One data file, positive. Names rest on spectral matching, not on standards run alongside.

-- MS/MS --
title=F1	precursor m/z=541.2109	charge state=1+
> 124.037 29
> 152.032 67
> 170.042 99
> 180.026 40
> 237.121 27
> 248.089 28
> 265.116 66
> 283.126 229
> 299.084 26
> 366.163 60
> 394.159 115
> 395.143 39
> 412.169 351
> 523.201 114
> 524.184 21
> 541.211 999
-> C21H34N4NaO11+; most likely C21H34N4O11 as [M+Na]+. No structure assigned. Estimated probability 0.98. Elutes at 0.9 min.
Peaks: 541.211 C21H34N4NaO11+ (precursor); 524.184 C21H31N3NaO11+ (loss of NH3); 523.201 C21H32N4NaO10+ (loss of H2O); 412.169 C16H27N3NaO8+; 366.163 C15H25N3NaO6+; 237.121 C10H18N2NaO3+; 180.026 C6H7NNaO4+; 170.042 C5H9NNaO4+; 152.032 C5H7NNaO3+; 124.037 C4H7NNaO2+

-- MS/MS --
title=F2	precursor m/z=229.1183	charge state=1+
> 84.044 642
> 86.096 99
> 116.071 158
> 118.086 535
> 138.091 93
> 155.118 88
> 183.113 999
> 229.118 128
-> Tentative: Pyroglutamylvaline (C10H16N2O4, [M+H]+), CC(C)C(NC(=O)C1CCC(=O)N1)C(=O)O, or a close isomer. Elutes at 1.0 min.
Peaks: 229.118 C10H17N2O4+ (precursor); 183.113 C9H15N2O2+ (loss of CH2O2); 155.118 C8H15N2O+ (loss of C2H2O3); 138.091 C8H12NO+ (loss of C2H5NO3); 118.086 C5H12NO2+; 116.071 C5H10NO2+; 86.096 C5H12N+; 84.044 C4H6NO+

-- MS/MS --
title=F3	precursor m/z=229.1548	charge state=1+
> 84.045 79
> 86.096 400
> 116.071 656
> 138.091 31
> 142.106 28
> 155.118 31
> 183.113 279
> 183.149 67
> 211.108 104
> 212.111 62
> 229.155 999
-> The ion is C11H21N2O3+. Estimated probability 1.00. Elutes at 0.9 min.
Peaks: 229.155 C11H21N2O3+ (precursor); 183.149 C10H19N2O+ (loss of CH2O2); 183.113 C9H15N2O2+ (loss of C2H6O); 155.118 C8H15N2O+ (loss of C3H6O2); 138.091 C8H12NO+ (loss of C3H9NO2); 116.071 C5H10NO2+; 86.096 C5H12N+; 84.045 C4H6NO+

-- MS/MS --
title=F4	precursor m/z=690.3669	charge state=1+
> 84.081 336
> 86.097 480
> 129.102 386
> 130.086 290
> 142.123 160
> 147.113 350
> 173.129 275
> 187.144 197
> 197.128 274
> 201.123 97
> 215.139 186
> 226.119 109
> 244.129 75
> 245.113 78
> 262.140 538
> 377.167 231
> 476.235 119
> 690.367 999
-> C29H52N7O12+; most likely C29H51N7O12 as [M+H]+. No structure assigned. Estimated probability 0.99. Elutes at 1.0 min.
Peaks: 690.367 C29H52N7O12+ (precursor); 476.235 C19H34N5O9+; 244.129 C10H18N3O4+; 226.119 C10H16N3O3+; 215.139 C10H19N2O3+; 201.123 C9H17N2O3+; 197.128 C10H17N2O2+; 187.144 C9H19N2O2+; 173.129 C8H17N2O2+; 147.113 C6H15N2O2+; 142.123 C8H16NO+; 130.086 C6H12NO2+; 129.102 C6H13N2O+; 86.097 C5H12N+; 84.081 C5H10N+

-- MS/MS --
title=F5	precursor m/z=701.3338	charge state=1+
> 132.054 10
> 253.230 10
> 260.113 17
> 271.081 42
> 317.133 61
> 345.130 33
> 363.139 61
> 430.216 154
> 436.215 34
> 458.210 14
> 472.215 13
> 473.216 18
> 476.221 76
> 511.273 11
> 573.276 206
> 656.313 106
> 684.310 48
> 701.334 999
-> C29H46N10NaO9+; most likely C29H46N10O9 as [M+Na]+. No structure assigned. Likely class: Polypeptides. Estimated probability 0.98. Elutes at 1.1 min.
Peaks: 701.334 C29H46N10NaO9+ (precursor); 684.310 C29H43N9NaO9+ (loss of NH3); 656.313 C28H43N9NaO8+ (loss of CH3NO); 132.054 C5H7N3Na+
Structure candidates for C29H46N10O9 [M+Na]+, most likely first: CC(C)CC(NC(=O)CNC(=O)C(CCC(N)=O)NC(=O)C(N)Cc1cnc[nH]1)C(=O)N1CCCC1C(=O)NC(CCC(N)=O)C(=O)O 50%; CCC(C)C(NC(=O)CNC(=O)C(CCC(N)=O)NC(=O)C(N)Cc1cnc[nH]1)C(=O)N1CCCC1C(=O)NC(CCC(N)=O)C(=O)O (in silico) 7%; other 43%

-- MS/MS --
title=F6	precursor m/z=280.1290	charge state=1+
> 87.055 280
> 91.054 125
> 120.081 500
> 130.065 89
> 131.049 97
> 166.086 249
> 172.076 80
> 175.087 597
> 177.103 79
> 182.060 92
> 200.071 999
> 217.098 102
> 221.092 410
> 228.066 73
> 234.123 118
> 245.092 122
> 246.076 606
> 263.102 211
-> asparaginyl-phenylalanine, C13H17N3O4, [M+H]+, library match (level 2). SMILES NC(=O)CC(N)C(=O)NC(Cc1ccccc1)C(=O)O. Elutes at 1.0 min.
Peaks: 263.102 C13H15N2O4+ (loss of NH3); 245.092 C13H13N2O3+ (loss of H2O + NH3); 234.123 C12H16N3O2+ (loss of CH2O2); 221.092 C11H13N2O3+ (piece *C(N)C(=O)NC(Cc1ccccc1)C(=O)O); 217.098 C12H13N2O2+ (loss of CH5NO2); 200.071 C12H10NO2+ (loss of CH8N2O2); 182.060 C12H8NO+ (loss of CH10N2O3); 177.103 C10H13N2O+; 175.087 C10H11N2O+; 172.076 C11H10NO+; 166.086 C9H12NO2+ (piece *NC(Cc1ccccc1)C(=O)O); 131.049 C9H7O+; 130.065 C9H8N+; 120.081 C8H10N+ phenylalanine immonium; 91.054 C7H7+ benzyl/tropylium; 87.055 C3H7N2O+

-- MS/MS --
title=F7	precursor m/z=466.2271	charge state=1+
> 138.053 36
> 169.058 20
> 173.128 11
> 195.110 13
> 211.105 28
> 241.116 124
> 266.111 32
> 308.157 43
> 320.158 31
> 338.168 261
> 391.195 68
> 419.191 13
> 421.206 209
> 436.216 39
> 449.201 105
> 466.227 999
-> C19H33N5NaO7+; most likely C19H33N5O7 as [M+Na]+. No structure assigned. Estimated probability 0.97. Elutes at 1.0 min.
Peaks: 466.227 C19H33N5NaO7+ (precursor); 449.201 C19H30N4NaO7+ (loss of NH3); 436.216 C18H31N5NaO6+ (loss of CH2O); 421.206 C18H30N4NaO6+ (loss of CH3NO); 419.191 C18H28N4NaO6+ (loss of CH5NO); 391.195 C17H28N4NaO5+ (loss of C2H5NO2); 241.116 C9H18N2NaO4+; 211.105 C8H16N2NaO3+; 195.110 C8H16N2NaO2+; 173.128 C8H17N2O2+; 169.058 C5H10N2NaO3+; 138.053 C5H9NNaO2+

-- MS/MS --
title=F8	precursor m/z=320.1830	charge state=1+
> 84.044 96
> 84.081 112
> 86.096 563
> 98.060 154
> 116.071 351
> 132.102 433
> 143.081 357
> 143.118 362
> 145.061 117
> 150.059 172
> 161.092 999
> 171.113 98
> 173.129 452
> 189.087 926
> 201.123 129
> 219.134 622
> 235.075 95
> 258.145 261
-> C13H26N3O6+; most likely C13H25N3O6 as [M+H]+. No structure assigned. Estimated probability 0.98. Elutes at 1.1 min.
Peaks: 258.145 C11H20N3O4+ (loss of C2H6O2); 219.134 C9H19N2O4+; 201.123 C9H17N2O3+; 189.087 C7H13N2O4+; 173.129 C8H17N2O2+; 171.113 C8H15N2O2+; 161.092 C6H13N2O3+; 145.061 C5H9N2O3+; 143.118 C7H15N2O+; 143.081 C6H11N2O2+; 132.102 C6H14NO2+; 116.071 C5H10NO2+; 98.060 C5H8NO+; 86.096 C5H12N+; 84.081 C5H10N+; 84.044 C4H6NO+

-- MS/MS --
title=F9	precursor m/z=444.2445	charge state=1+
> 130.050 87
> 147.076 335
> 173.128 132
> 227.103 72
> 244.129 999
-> C19H34N5O7+; most likely C19H33N5O7 as [M+H]+. No structure assigned. Estimated probability 0.99. Elutes at 1.1 min.
Peaks: 244.129 C10H18N3O4+; 227.103 C10H15N2O4+; 173.128 C8H17N2O2+; 147.076 C5H11N2O3+; 130.050 C5H8NO3+
Structure candidates for C19H33N5O7 [M+H]+, most likely first: CCC(C)C(NC(=O)C(N)CO)C(=O)N1CCCC1C(=O)NC(CCC(N)=O)C(=O)O (in silico) 13%; CC(C)CC(NC(=O)C(N)CO)C(=O)N1CCCC1C(=O)NC(CCC(N)=O)C(=O)O (in silico) 6%; other 81%

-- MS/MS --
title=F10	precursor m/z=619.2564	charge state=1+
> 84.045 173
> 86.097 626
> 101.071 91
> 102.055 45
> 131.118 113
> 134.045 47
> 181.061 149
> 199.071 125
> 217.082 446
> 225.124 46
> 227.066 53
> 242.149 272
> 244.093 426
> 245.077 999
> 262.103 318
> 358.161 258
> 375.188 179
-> C24H39N6O13+; most likely C24H38N6O13 as [M+H]+. No structure assigned. Likely class: Carboxylic acids and derivatives. Estimated probability 1.00. Elutes at 1.0 min.
Peaks: 358.161 C15H24N3O7+; 262.103 C9H16N3O6+; 244.093 C9H14N3O5+; 242.149 C11H20N3O3+; 225.124 C11H17N2O3+; 199.071 C8H11N2O4+; 181.061 C8H9N2O3+; 134.045 C4H8NO4+; 131.118 C6H15N2O+; 102.055 C4H8NO2+; 101.071 C4H9N2O+; 86.097 C5H12N+; 84.045 C4H6NO+
Structure candidates for C24H38N6O13 [M+H]+, most likely first: CC(C)CC(NC(=O)C(CCC(=O)O)NC(=O)C(N)CC(=O)O)C(=O)NC(CCC(N)=O)C(=O)NC(CC(=O)O)C(=O)O (in silico) 16%; other 84%

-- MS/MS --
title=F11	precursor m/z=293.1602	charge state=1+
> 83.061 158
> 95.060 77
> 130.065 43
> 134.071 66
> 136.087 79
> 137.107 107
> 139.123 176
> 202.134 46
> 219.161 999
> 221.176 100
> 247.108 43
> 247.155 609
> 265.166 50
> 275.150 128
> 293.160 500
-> The ion is C14H21N4O3+. Estimated probability 0.99. Elutes at 1.0 min.
Peaks: 293.160 C14H21N4O3+ (precursor); 275.150 C14H19N4O2+ (loss of H2O); 265.166 C13H21N4O2+ (loss of CO); 247.155 C13H19N4O+ (loss of CH2O2); 247.108 C13H15N2O3+ (loss of CH6N2); 221.176 C12H21N4+ (loss of C2O3); 219.161 C12H19N4+ (loss of C2H2O3); 202.134 C12H16N3+ (loss of C2H5NO3); 139.123 C8H15N2+; 137.107 C8H13N2+; 136.087 C7H10N3+; 134.071 C7H8N3+; 130.065 C9H8N+; 95.060 C5H7N2+; 83.061 C4H7N2+
Structure candidates for C14H20N4O3 [M+H]+, most likely first: CC(C)CC1NC=CN(C(Cc2cnc[nH]2)C(=O)O)C1=O (in silico) 10%; other 90%

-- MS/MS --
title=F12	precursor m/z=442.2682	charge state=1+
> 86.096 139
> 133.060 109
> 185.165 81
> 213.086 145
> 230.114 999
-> C20H36N5O6+; most likely C20H35N5O6 as [M+H]+. No structure assigned. Estimated probability 0.97. Elutes at 0.9 min.
Peaks: 230.114 C9H16N3O4+; 213.086 C9H13N2O4+; 185.165 C10H21N2O+; 133.060 C4H9N2O3+; 86.096 C5H12N+
Structure candidates for C20H35N5O6 [M+H]+, most likely first: CCC(C)C(N)C(=O)NC(C(=O)N1CCCC1C(=O)NC(CC(N)=O)C(=O)O)C(C)C (in silico) 10%; CC(C)CC(N)C(=O)NC(C(=O)N1CCCC1C(=O)NC(CC(N)=O)C(=O)O)C(C)C (in silico) 7%; other 83%

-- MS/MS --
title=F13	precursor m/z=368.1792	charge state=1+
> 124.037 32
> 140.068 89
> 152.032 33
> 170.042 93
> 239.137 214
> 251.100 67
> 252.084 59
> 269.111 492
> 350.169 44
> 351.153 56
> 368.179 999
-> C15H27N3NaO6+; most likely C15H27N3O6 as [M+Na]+. No structure assigned. Estimated probability 1.00. Elutes at 1.0 min.
Peaks: 368.179 C15H27N3NaO6+ (precursor); 351.153 C15H24N2NaO6+ (loss of NH3); 350.169 C15H25N3NaO5+ (loss of H2O); 269.111 C10H18N2NaO5+ (loss of C5H9NO); 252.084 C10H15NNaO5+; 251.100 C10H16N2NaO4+; 239.137 C10H20N2NaO3+; 170.042 C5H9NNaO4+; 152.032 C5H7NNaO3+; 140.068 C5H11NNaO2+; 124.037 C4H7NNaO2+

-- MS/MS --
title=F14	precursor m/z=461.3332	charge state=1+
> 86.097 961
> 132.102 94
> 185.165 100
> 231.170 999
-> The ion is C22H45N4O6+. Estimated probability 1.00. Elutes at 1.0 min.
Peaks: 231.170 C11H23N2O3+; 185.165 C10H21N2O+; 132.102 C6H14NO2+; 86.097 C5H12N+

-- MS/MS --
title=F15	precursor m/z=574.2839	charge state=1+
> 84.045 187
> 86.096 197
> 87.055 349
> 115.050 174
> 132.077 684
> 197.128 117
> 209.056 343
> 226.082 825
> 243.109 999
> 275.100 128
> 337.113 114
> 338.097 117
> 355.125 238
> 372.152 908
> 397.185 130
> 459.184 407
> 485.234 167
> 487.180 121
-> C23H40N7O10+; most likely C23H39N7O10 as [M+H]+. No structure assigned. Estimated probability 0.97. Elutes at 1.1 min.
Peaks: 487.180 C18H27N6O10+ (loss of C5H13N); 485.234 C20H33N6O8+ (loss of C3H7NO2); 459.184 C17H27N6O9+; 372.152 C14H22N5O7+; 355.125 C14H19N4O7+; 275.100 C9H15N4O6+; 209.056 C9H9N2O4+; 197.128 C10H17N2O2+; 132.077 C4H10N3O2+; 115.050 C4H7N2O2+; 87.055 C3H7N2O+; 86.096 C5H12N+; 84.045 C4H6NO+

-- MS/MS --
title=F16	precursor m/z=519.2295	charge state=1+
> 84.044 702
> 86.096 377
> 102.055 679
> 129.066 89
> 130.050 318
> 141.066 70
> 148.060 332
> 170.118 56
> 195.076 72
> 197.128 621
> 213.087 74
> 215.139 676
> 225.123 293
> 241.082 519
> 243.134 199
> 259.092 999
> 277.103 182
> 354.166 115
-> C21H35N4O11+; most likely C21H34N4O11 as [M+H]+. No structure assigned. Estimated probability 1.00. Elutes at 0.9 min.
Peaks: 354.166 C16H24N3O6+; 277.103 C10H17N2O7+; 259.092 C10H15N2O6+; 243.134 C11H19N2O4+; 241.082 C10H13N2O5+; 225.123 C11H17N2O3+; 215.139 C10H19N2O3+; 213.087 C9H13N2O4+; 197.128 C10H17N2O2+; 195.076 C9H11N2O3+; 170.118 C9H16NO2+; 148.060 C5H10NO4+; 141.066 C6H9N2O2+; 130.050 C5H8NO3+; 129.066 C5H9N2O2+; 102.055 C4H8NO2+; 86.096 C5H12N+; 84.044 C4H6NO+
Structure candidates for C21H34N4O11 [M+H]+, most likely first: CC(C)CC(NC(=O)C(N)CCC(=O)O)C(=O)NC(CCC(=O)O)C(=O)NC(CCC(=O)O)C(=O)O (in silico) 15%; other 85%

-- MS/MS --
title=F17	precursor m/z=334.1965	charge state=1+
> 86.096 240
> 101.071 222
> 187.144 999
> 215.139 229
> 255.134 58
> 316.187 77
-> C14H28N3O6+; most likely C14H27N3O6 as [M+H]+. No structure assigned. Estimated probability 0.99. Elutes at 1.1 min.
Peaks: 316.187 C14H26N3O5+ (loss of H2O); 255.134 C12H19N2O4+ (loss of C2H9NO2); 215.139 C10H19N2O3+; 187.144 C9H19N2O2+; 101.071 C4H9N2O+; 86.096 C5H12N+
Structure candidates for C14H27N3O6 [M+H]+, most likely first: Thr-Leu-Thr, CC(C)CC(NC(=O)C(N)C(C)O)C(=O)NC(C(=O)O)C(C)O 19%; Thr-Ile-Thr, CCC(C)C(NC(=O)C(N)C(C)O)C(=O)NC(C(=O)O)C(C)O 11%; other 70%

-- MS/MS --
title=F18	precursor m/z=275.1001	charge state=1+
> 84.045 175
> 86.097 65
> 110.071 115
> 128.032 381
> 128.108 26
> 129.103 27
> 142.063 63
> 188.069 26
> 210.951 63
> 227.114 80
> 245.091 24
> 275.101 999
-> C12H16N2NaO4+; most likely C12H16N2O4 as [M+Na]+. No structure assigned. Estimated probability 0.99. Elutes at 1.0 min.
Peaks: 275.101 C12H16N2NaO4+ (precursor); 245.091 C11H14N2NaO3+ (loss of CH2O); 188.069 C9H11NNaO2+ (loss of C3H5NO2); 142.063 C8H9NNa+; 129.103 C6H13N2O+; 128.108 C7H14NO+; 128.032 C3H7NNaO3+; 86.097 C5H12N+; 84.045 C4H6NO+
Structure candidates for C12H16N2O4 [M+Na]+, most likely first: H-Phe-Ser-OH, NC(Cc1ccccc1)C(=O)NC(CO)C(=O)O 44%; Ser-phe, NC(CO)C(=O)NC(Cc1ccccc1)C(=O)O 4%; other 52%

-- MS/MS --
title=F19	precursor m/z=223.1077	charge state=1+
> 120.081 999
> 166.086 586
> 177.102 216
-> Level 2: Glycyl-L-phenylalanine | C11H14N2O3 | [M+H]+ | NCC(=O)NC(Cc1ccccc1)C(=O)O. Elutes at 1.1 min.
Peaks: 177.102 C10H13N2O+ (loss of CH2O2); 166.086 C9H12NO2+ (piece *NC(Cc1ccccc1)C(=O)O); 120.081 C8H10N+ phenylalanine immonium

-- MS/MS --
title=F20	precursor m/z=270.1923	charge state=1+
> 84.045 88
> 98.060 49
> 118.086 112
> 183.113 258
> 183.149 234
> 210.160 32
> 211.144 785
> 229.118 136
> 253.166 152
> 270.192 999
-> C12H24N5O2+; most likely C12H23N5O2 as [M+H]+. No structure assigned. Estimated probability 0.92. Elutes at 1.0 min.
Peaks: 270.192 C12H24N5O2+ (precursor); 253.166 C12H21N4O2+ (loss of NH3); 211.144 C11H19N2O2+ (loss of CH5N3); 210.160 C11H20N3O+ (loss of CH4N2O); 183.149 C10H19N2O+ (loss of C2H5N3O); 183.113 C9H15N2O2+ (loss of C3H9N3); 118.086 C5H12NO2+; 98.060 C5H8NO+; 84.045 C4H6NO+
Structure candidates for C12H23N5O2 [M+H]+, most likely first: cyclo(L-Leu-Arg), CC(C)CC1NC(=O)C(CCCNC(=N)N)NC1=O 50%; CCC(C)C1NC(=O)C(CCCNC(=N)N)NC1=O (in silico) 6%; other 44%

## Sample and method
Mass spectrometer: Q Exactive
This injection: run type: medium control; medium: LB agar
Dataset: Pseud Bac timecourse 2
